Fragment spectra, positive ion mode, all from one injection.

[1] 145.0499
(99.0441,100) C5H7O2+ loss of CH2O2
(100.1121,38)
(71.0495,26) C4H7O+ loss of C2H2O3
(127.0393,22) C6H7O3+ loss of H2O
(122.0195,20)
(84.9598,19)
(81.0337,18) C5H5O+ loss of CH2O2 + H2O
(85.0285,17) C4H5O2+ loss of C2H4O2
(121.9664,14)
(145.0499,14) C6H9O4+ (precursor)
(118.9676,13)
(128.0709,12)
(83.0493,9) C5H7O+ loss of CH2O3
(111.0442,9)
(110.0602,8)
(84.0445,7)
(98.0602,6)
(129.0549,6)
(82.0653,6)
(100.0475,6)
(83.0129,5) C4H3O2+ loss of C2H6O2
(98.0965,5)
Assignment: Ion formula C6H9O4+; adduct and structure open. (p = 1.00). Observed at 106 s.

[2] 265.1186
(130.0503,100) C5H8NO3+ from *C(CCC(N)=O)C(=O)O
(84.0445,17) C4H6NO+ loss of C9H11NO3
(91.0543,14) C7H7+ benzyl/tropylium
(136.0761,12) C8H10NO+ from *NC(=O)Cc1ccccc1
(129.0661,11) C5H9N2O2+ loss of C8H8O2
(147.0765,10) C5H11N2O3+ from *NC(CCC(N)=O)C(=O)O
(113.9640,7)
(83.0606,7) C4H7N2+ loss of C9H10O4
(131.0536,4)
(133.1071,2)
(105.8984,2)
(87.9586,2)
(134.8913,2)
(131.1035,2)
(178.1872,1)
(63.0191,1)
Assignment: Neutral formula C13H16N2O4 ([M+H]+); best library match Phenylacetylglutamine, SMILES NC(=O)CCC(NC(=O)Cc1ccccc1)C(=O)O. Belongs to Organic acids and derivatives / Carboxylic acids and derivatives. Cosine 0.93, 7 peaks. Observed at 111 s.

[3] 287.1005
(287.1003,100) C13H16N2NaO4+ (precursor)
(270.0738,21) C13H13NNaO4+ loss of NH3
(123.0533,12) C4H8N2NaO+ loss of C9H8O3
(152.0319,7) C5H7NNaO3+ loss of C8H9NO
(151.0479,6) C5H8N2NaO2+ loss of C8H8O2
(169.0582,4) C5H10N2NaO3+ loss of C8H6O
(242.0785,3)
(241.0953,2)
(271.0769,2)
(188.8795,2)
(180.1732,2)
(222.2316,2)
(79.0069,2)
(133.0391,2)
(75.0015,2)
(54.0444,1)
Assignment: Formula C13H16N2O4, ion [M+Na]+. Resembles Phenylacetylglutamine (NC(=O)CCC(NC(=O)Cc1ccccc1)C(=O)O) but not peak for peak; possibly an isomer. (Organic acids and derivatives > Carboxylic acids and derivatives). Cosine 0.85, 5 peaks. Observed at 113 s.

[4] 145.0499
(99.0442,100) C5H7O2+ loss of CH2O2
(100.1122,55)
(122.0195,28)
(71.0494,26) C4H7O+ loss of C2H2O3
(121.9664,24)
(127.0394,20) C6H7O3+ loss of H2O
(81.0337,19) C5H5O+ loss of CH2O2 + H2O
(85.0285,19) C4H5O2+ loss of C2H4O2
(118.9676,18)
(145.0499,17) C6H9O4+ (precursor)
(84.9598,16)
(128.0709,14)
(83.0493,11) C5H7O+ loss of CH2O3
(110.0602,10)
(84.0445,9)
(111.0443,9)
(129.0551,9)
(100.0758,8)
(103.9558,7)
(123.9646,7)
(119.9754,7)
(100.0474,6)
Assignment: Ion formula C6H9O4+; adduct and structure open. (p = 1.00). Observed at 127 s.

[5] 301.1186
(255.1129,100) C15H15N2O2+ loss of CH2O2
(256.0970,41) C15H14NO3+ loss of CH3NO
(256.1164,17)
(283.1079,15) C16H15N2O3+ loss of H2O
(241.0972,15) C14H13N2O2+ loss of C2H4O2
(227.1180,15) C14H15N2O+ loss of C2H2O3
(301.1181,14) C16H17N2O4+ (precursor)
(227.0816,8) C13H11N2O2+ loss of C3H6O2
(206.8882,7)
(74.0967,7)
(228.1022,6) C14H14NO2+ loss of C2H3NO2
(257.1006,6)
(284.0914,5) C16H14NO4+ loss of NH3
(240.0891,5)
(210.0919,5) C14H12NO+ loss of C2H5NO3
(224.8980,4)
(212.1074,4)
(242.0812,3)
(200.1072,3)
(242.1040,3)
(164.9205,3)
(284.1114,3)
Assignment: Ion C16H17N2O4+, likely [M+H]+ of C16H16N2O4; structure open. (p = 0.87). Observed at 179 s.
Chance of each structure for C16H16N2O4 [M+H]+: CCc1cc(=O)n(C)c2c1C(=O)C1=C(NC(O)C=C1C)C2=O, p=0.07 | CCN1C2=C(C(=O)c3c(C)cc(=O)[nH]c3C2=O)C(C)=CC1O, p=0.04 | other, p=0.89

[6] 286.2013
(85.0285,100) C4H5O2+
(286.2014,47) C15H28NO4+ (precursor)
(227.1278,12) C12H19O4+ loss of C3H9N
(60.0812,11) C3H10N+
(97.1013,5) C7H13+ loss of C8H15NO4
(86.0318,4)
(125.0964,3)
(144.1022,2)
(228.1313,2)
(55.0547,2)
Assignment: Ion formula C15H28NO4+; adduct and structure open. Likely class: Fatty Acyls. (p = 1.00). Observed at 187 s.

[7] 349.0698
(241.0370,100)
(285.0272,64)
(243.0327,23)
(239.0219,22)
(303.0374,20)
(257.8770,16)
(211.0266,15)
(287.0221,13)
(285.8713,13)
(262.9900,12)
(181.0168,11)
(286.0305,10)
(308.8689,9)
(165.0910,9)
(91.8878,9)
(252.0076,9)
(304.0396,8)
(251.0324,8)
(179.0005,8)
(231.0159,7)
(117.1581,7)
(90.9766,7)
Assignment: Unassigned. Observed at 214 s.

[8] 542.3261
(184.0738,100) C5H15NO4P+
(104.1071,88) C5H14NO+
(86.0965,22) C5H12N+
(125.0001,9) C2H6O4P+
(60.0813,6) C3H10N+
(89.0597,5)
(105.1105,5)
(185.0771,4)
(59.0496,3)
(542.3253,3) C28H49NO7P+ (precursor)
(133.0863,2)
(524.3145,1)
(258.1107,1)
(101.0599,1)
Assignment: Fragments are those of a lysophosphatidylcholine. Mass fits LPC 20:5, C28H48NO7P, as [M+H]+. Observed at 291 s.

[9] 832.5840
(184.0738,100) C5H15NO4P+
(86.0965,29) C5H12N+
(146.9821,25)
(125.0002,6) C2H6O4P+
(60.0813,3)
(95.0856,2)
(81.0701,2)
(185.0773,2)
(104.1070,1)
(105.0700,1)
(79.0544,1)
Assignment: [M+H]+ of PC 40:7, C48H82NO8P. (p = 0.91). Observed at 363 s.

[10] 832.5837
(184.0738,100) C5H15NO4P+
(86.0965,23) C5H12N+
(146.9821,22)
(125.0001,6) C2H6O4P+
(60.0812,2)
(185.0772,2)
(57.0704,2)
(81.0700,2)
(87.0999,1)
(104.1070,1)
(71.0732,1)
(95.0855,1)
(89.0598,1)
(341.3043,1)
Assignment: [M+H]+ of PC 40:7, C48H82NO8P. (p = 0.91). Observed at 374 s.

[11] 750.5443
(86.0966,100) C5H12N+
(184.0738,98) C5H15NO4P+
(81.0700,97) C6H9+
(67.0546,86) C5H7+
(146.9821,81)
(91.0543,76) C7H7+
(361.2742,73) C23H37O3+
(79.0545,73) C6H7+
(95.0856,66) C7H11+
(93.0700,66) C7H9+
(57.0704,63) C4H9+
(69.0702,59) C5H9+
(71.0858,48) C5H11+
(392.2922,47) C20H43NO4P+
(119.0859,44) C9H11+
(89.0598,43)
(105.0700,42) C8H9+
(109.1014,39) C8H13+
(55.0548,38) C4H7+
(85.1013,34) C6H13+
(59.0496,32) C3H7O+
(107.0857,31) C8H11+
Assignment: Ion formula C43H77NO7P+; adduct and structure open. Likely class: Glycerophospholipids. (p = 1.00). Observed at 376 s.

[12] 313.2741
(313.2739,100) C19H37O3+ (precursor)
(57.0704,69) C4H9+
(71.0859,58) C5H11+
(85.1013,39) C6H13+
(95.0856,30) C7H11+
(57.0340,22) C3H5O+
(83.0858,21) C6H11+
(81.0701,20) C6H9+
(69.0702,16) C5H9+
(109.1013,13) C8H13+
(67.0545,10) C5H7+
(97.1013,8) C7H13+
(103.0756,7) C5H11O2+
(137.1325,7) C10H17+ loss of C9H20O3
(257.2480,6) C16H33O2+ loss of C3H4O
(123.1171,6) C9H15+ loss of C10H22O3
(55.0547,6) C4H7+
(89.0598,5)
(110.1048,4)
(62.0605,4)
(107.0857,4) C8H11+
(58.0737,4)
Assignment: Ion formula C19H37O3+; adduct and structure open. Likely class: Glycerolipids. (p = 1.00). Observed at 383 s.

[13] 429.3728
(165.0912,100) C10H13O2+
(164.0832,25) C10H12O2+•
(205.1228,13) C13H17O2+
(163.1116,10) C11H15O+
(90.9766,9)
(429.3728,9) C29H49O2+ (precursor)
(166.0947,8)
(158.9641,7)
(57.0704,7) C4H9+
(226.9516,7)
(71.0859,5) C5H11+
(85.1012,5) C6H13+
(219.1378,4) C14H19O2+
(177.0913,4) C11H13O2+
(191.1074,4)
(149.0963,4)
(175.1121,3)
(201.1275,3)
(81.0700,3)
(95.0857,3)
(109.1014,3)
(83.0857,3)
Assignment: Ion formula C29H49O2+; adduct and structure open. Likely class: Prenol lipids. (p = 0.98). Observed at 402 s.
Chance of each structure for C29H48O2 [M+H]+: Cc1c(C)c2c(c(C)c1O)CCC(C)(C=CCC(C)CCCC(C)CCCC(C)C)O2, p=0.26 | other, p=0.74

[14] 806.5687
(184.0737,100) C5H15NO4P+
(86.0965,20) C5H12N+
(146.9820,15)
(125.0001,5) C2H6O4P+
(185.0771,4)
(60.0812,3)
(81.0700,2)
(95.0856,1)
(67.0546,1)
(104.1071,1)
(71.0732,1)
Assignment: [M+H]+ of PC 38:6, C46H80NO8P. (p = 0.97). Observed at 406 s.

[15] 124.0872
(124.0872,100) C6H10N3+ (precursor)
(83.0605,22) C4H7N2+ loss of C2H3N
(82.0527,15)
(81.0449,5) C4H5N2+ loss of C2H5N
(84.0445,4)
(96.0682,2)
(107.0606,2) C6H7N2+ loss of NH3
(95.0603,1) C5H7N2+ loss of CH3N
(56.0500,1) C3H6N+ loss of C3H4N2
(54.0344,1) C3H4N+ loss of C3H6N2
(84.0638,1)
(81.0701,1)
(66.0342,1)
(97.0761,1)
(68.0498,1)
Assignment: Ion formula C6H10N3+; adduct and structure open. (p = 1.00). Observed at 414 s.

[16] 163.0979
(122.0715,100) C6H8N3+ loss of C2H3N
(163.0979,62) C8H11N4+ (precursor)
(123.0793,48) C6H9N3+•
(82.0527,47)
(81.0449,42) C4H5N2+ loss of C4H6N2
(54.0344,42) C3H4N+ loss of C5H7N3
(136.0873,28) C7H10N3+ loss of HCN
(121.0636,15) C6H7N3+•
(97.0761,13) C5H9N2+ loss of C3H2N2
(95.0605,11) C5H7N2+ loss of C3H4N2
(140.0824,9)
(124.0874,7) C6H10N3+ loss of C2HN
(123.0670,6) C5H7N4+ loss of C3H4
(83.0606,5) C4H7N2+ loss of C4H4N2
(137.0909,4)
(148.0877,4)
(56.0501,3)
(113.9640,3)
(107.0606,3)
(68.0499,3)
(58.9097,2)
Assignment: Ion formula C8H11N4+; adduct and structure open. (p = 1.00). Observed at 422 s.

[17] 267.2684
(57.0704,100) C4H9+
(95.0856,90) C7H11+ loss of C11H24O
(81.0700,81) C6H9+ loss of C12H26O
(71.0858,79) C5H11+ loss of C13H24O
(85.1012,49) C6H13+ loss of C12H22O
(109.1014,48) C8H13+ loss of C10H22O
(69.0702,40) C5H9+ loss of C13H26O
(67.0546,37) C5H7+
(83.0857,36) C6H11+ loss of C12H24O
(97.1012,24) C7H13+ loss of C11H22O
(188.0009,22)
(55.0547,20) C4H7+
(123.1171,19) C9H15+ loss of C9H20O
(111.1170,19) C8H15+ loss of C10H20O
(226.2536,9)
(164.9848,8)
(121.1015,7) C9H13+ loss of C9H22O
(96.0888,7)
(113.9644,7)
(99.0804,6) C6H11O+ loss of C12H24
(267.2676,6) C18H35O+ (precursor)
(163.9874,6)
Assignment: Ion formula C18H35O+; adduct and structure open. Likely class: Fatty Acyls. (p = 1.00). Observed at 424 s.

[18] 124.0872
(124.0872,100) C6H10N3+ (precursor)
(82.0527,18)
(83.0605,17) C4H7N2+ loss of C2H3N
(81.0449,5) C4H5N2+ loss of C2H5N
(84.0445,3)
(107.0605,2) C6H7N2+ loss of NH3
(96.0683,1)
(56.0500,1) C3H6N+ loss of C3H4N2
(95.0604,1) C5H7N2+ loss of CH3N
(54.0344,1) C3H4N+ loss of C3H6N2
(97.0760,1)
Assignment: Ion formula C6H10N3+; adduct and structure open. (p = 1.00). Observed at 425 s.

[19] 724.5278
(89.0598,100)
(59.0496,69) C3H7O+
(361.2740,64) C23H37O3+
(133.0864,51)
(364.2612,40) C18H39NO4P+
(95.0856,39) C7H11+
(81.0701,37) C6H9+
(67.0546,32) C5H7+
(93.0700,32) C7H9+
(119.0860,30) C9H11+
(91.0543,30) C7H7+
(79.0545,28) C6H7+
(133.1015,24) C10H13+
(57.0704,24) C4H9+
(266.2845,24) C18H36N+
(87.0442,23) C4H7O2+
(103.0756,19) C5H11O2+
(105.0702,18) C8H9+
(121.1014,18) C9H13+
(57.0340,18) C3H5O+
(69.0702,18) C5H9+
(147.1018,18) C7H15O3+
Assignment: Ion formula C41H75NO7P+; adduct and structure open. Likely class: Glycerophospholipids. (p = 0.97). Observed at 426 s.

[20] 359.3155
(71.0859,100) C5H11+
(341.3049,86) C21H41O3+ loss of H2O
(95.0856,83) C7H11+
(57.0704,80) C4H9+
(81.0701,61) C6H9+
(85.1013,49) C6H13+
(97.1013,44) C7H13+
(109.1014,42) C8H13+
(83.0857,32) C6H11+
(123.1170,25) C9H15+
(342.3093,22)
(111.1170,17) C8H15+
(91.8879,16)
(67.0546,16) C5H7+
(69.0702,14) C5H9+
(267.2689,11) C18H35O+ loss of C3H8O3
(137.1331,11) C10H17+
(55.0548,9) C4H7+
(285.2789,8) C18H37O2+ loss of C3H6O2
(96.0888,7)
(151.1485,6) C11H19+
(57.0339,6) C3H5O+
Assignment: C21H42O4, seen as [M+H]+: MG 18:0. (monoacylglycerol). Observed at 430 s.

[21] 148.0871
(67.0295,100) C3H3N2+ loss of C5H7N
(148.0873,58) C8H10N3+ (precursor)
(107.0606,33) C6H7N2+ loss of C2H3N
(108.0683,24) C6H8N2+•
(66.0342,17) C4H4N+ loss of C4H6N2
(123.9647,11)
(109.0763,9) C6H9N2+ loss of C2HN
(124.9681,9)
(108.0558,5) C5H6N3+ loss of C3H4
(122.0715,4) C6H8N3+ loss of C2H2
(125.0713,4)
(121.0764,3)
(81.0448,3)
(106.0403,3)
(105.9539,3)
(91.8875,3)
(64.9276,3)
(106.9047,3)
(80.0497,2)
(108.9047,2)
(65.0263,2)
(82.0527,2)
Assignment: Ion formula C8H10N3+; adduct and structure open. (p = 1.00). Observed at 430 s.

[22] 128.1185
(111.0919,100) C6H11N2+ loss of NH3
(70.0654,68) C4H8N+ loss of C2H6N2
(85.0761,48) C4H9N2+ loss of C2H5N
(59.0609,14) C2H7N2+ loss of C4H7N
(128.1185,14) C6H14N3+ (precursor)
(82.0653,7) C5H8N+ loss of CH6N2
(112.0952,7)
(60.0449,6)
(83.0605,5) C4H7N2+ loss of C2H7N
(84.0810,5) C5H10N+ loss of CH4N2
(87.0917,3)
(100.0759,3)
(71.0688,3)
(84.0445,3)
(58.0656,3)
(56.0500,2)
(68.0498,2)
(86.0601,2)
(86.0794,2)
(91.8877,2)
(86.0965,2)
(72.0811,2)
Assignment: Ion formula C6H14N3+; adduct and structure open. (p = 1.00). Observed at 432 s.
Chance of each structure for C6H13N3 [M+H]+: 2-(2-methyl-4,5-dihydroimidazol-1-yl)ethanamine, CC1=NCCN1CCN, p=0.10 | other, p=0.90

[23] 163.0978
(122.0715,100) C6H8N3+ loss of C2H3N
(163.0979,74) C8H11N4+ (precursor)
(82.0527,52)
(123.0793,50) C6H9N3+•
(81.0449,40) C4H5N2+ loss of C4H6N2
(54.0344,37) C3H4N+ loss of C5H7N3
(136.0874,33) C7H10N3+ loss of HCN
(140.0822,11)
(121.0636,11) C6H7N3+•
(97.0761,11) C5H9N2+ loss of C3H2N2
(95.0605,8) C5H7N2+ loss of C3H4N2
(123.0749,7)
(124.0872,5) C6H10N3+ loss of C2HN
(80.0370,5)
(83.0604,5) C4H7N2+ loss of C4H4N2
(124.0828,4)
(121.0763,4)
(148.0872,3)
(107.0606,3)
(120.0558,3)
(98.0712,3)
(137.0909,2)
Assignment: Ion formula C8H11N4+; adduct and structure open. (p = 1.00). Observed at 434 s.

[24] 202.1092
(161.0823,100) C8H9N4+ loss of C2H3N
(202.1095,32) C10H12N5+ (precursor)
(179.0930,22)
(120.0558,16) C6H6N3+ loss of C4H6N2
(79.0293,12) C4H3N2+ loss of C6H9N3
(93.0448,10) C5H5N2+ loss of C5H7N3
(162.0857,9)
(128.1437,9)
(121.0638,7)
(175.0982,5) C9H11N4+ loss of HCN
(134.0717,4) C7H8N3+ loss of C3H4N2
(92.0496,4) C6H6N+ loss of C4H6N4
(83.0605,3)
(123.0750,3)
(125.8494,3)
(78.9869,3)
Assignment: Ion formula C10H12N5+; adduct and structure open. (p = 1.00). Observed at 435 s.

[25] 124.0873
(124.0872,100) C6H10N3+ (precursor)
(82.0527,32)
(83.0605,23) C4H7N2+ loss of C2H3N
(81.0449,13) C4H5N2+ loss of C2H5N
(83.0565,3)
(107.0605,3) C6H7N2+ loss of NH3
(84.0445,2)
(54.0344,2) C3H4N+ loss of C3H6N2
(96.0682,2)
(56.0500,2) C3H6N+ loss of C3H4N2
(95.0604,2) C5H7N2+ loss of CH3N
(97.0761,1)
(68.0498,1)
(84.0639,1)
Assignment: Ion formula C6H10N3+; adduct and structure open. (p = 1.00). Observed at 436 s.

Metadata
Organism: Homo sapiens
Acquired on: Q Exactive
Study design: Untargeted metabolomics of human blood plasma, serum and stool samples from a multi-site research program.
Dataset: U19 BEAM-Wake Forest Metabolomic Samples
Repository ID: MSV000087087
